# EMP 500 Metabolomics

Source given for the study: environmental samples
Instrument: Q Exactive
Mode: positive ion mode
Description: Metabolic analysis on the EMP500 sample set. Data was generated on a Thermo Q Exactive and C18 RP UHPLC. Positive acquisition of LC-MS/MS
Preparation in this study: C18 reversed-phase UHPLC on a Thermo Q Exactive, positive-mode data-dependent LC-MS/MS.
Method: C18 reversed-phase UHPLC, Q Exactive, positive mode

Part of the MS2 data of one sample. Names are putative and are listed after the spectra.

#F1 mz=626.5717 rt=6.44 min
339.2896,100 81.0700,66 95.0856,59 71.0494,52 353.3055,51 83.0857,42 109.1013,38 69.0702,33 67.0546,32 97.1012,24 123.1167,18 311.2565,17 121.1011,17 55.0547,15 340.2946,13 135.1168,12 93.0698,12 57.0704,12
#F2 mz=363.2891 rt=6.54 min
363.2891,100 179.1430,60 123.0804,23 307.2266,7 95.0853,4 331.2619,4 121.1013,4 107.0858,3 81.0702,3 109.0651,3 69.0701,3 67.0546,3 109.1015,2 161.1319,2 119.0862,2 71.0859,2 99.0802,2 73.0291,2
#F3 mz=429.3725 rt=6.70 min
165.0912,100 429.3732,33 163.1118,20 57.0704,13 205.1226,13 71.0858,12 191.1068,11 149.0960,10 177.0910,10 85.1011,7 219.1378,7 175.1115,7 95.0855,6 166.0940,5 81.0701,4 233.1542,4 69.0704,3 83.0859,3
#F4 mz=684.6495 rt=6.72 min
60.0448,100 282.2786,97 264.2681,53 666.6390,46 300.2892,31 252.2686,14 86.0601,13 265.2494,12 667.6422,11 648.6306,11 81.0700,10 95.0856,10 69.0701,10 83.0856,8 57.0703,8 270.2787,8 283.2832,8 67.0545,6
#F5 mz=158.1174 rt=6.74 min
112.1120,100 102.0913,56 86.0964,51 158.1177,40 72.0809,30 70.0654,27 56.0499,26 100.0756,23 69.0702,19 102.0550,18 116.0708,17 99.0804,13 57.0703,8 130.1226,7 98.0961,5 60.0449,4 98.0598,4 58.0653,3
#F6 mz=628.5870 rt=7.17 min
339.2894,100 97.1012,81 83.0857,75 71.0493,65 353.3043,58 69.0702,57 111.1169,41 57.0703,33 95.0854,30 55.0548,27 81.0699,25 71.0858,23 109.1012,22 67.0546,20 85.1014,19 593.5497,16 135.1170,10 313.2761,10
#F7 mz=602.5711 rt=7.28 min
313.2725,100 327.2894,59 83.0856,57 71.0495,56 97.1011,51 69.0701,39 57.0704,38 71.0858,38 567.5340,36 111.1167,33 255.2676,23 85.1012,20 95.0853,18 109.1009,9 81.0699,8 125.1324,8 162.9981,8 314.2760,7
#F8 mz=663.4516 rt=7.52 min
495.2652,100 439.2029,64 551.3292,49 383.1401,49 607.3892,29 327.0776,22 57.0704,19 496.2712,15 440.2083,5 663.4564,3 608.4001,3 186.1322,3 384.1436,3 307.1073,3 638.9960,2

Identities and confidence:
F1 (626.5717): Tentative composition C38H76NO5+.
F2 (363.2891): Ion formula C23H39O3+; adduct and structure open. Likely class: Fatty Acyls.
F3 (429.3725): Ion formula C29H49O2+; adduct and structure open. Likely class: Prenol lipids.
F4 (684.6495): Ion formula C42H86NO5+; adduct and structure open. Likely class: Sphingolipids.
F5 (158.1174): C8H16NO2+; most likely C8H15NO2 as [M+H]+. No structure assigned.
Candidates for C8H15NO2 [M+H]+, with the chance of each: 2-(ethenylamino)-4-methylpentanoic acid, C=CNC(CC(C)C)C(=O)O (12%); 2-methyl-4-(2-methylpropyl)-1,3-oxazolidin-5-one, CC(C)CC1NC(C)OC1=O (4%); none of these (84%)
F6 (628.5870): C38H78NO5+; most likely C38H74O5 as [M+NH4]+. No structure assigned.
F7 (602.5711): C36H76NO5+; most likely C36H72O5 as [M+NH4]+. No structure assigned.
F8 (663.4516): Ion formula C42H64O4P+; adduct and structure open. Likely class: Organic phosphoric acids and derivatives.
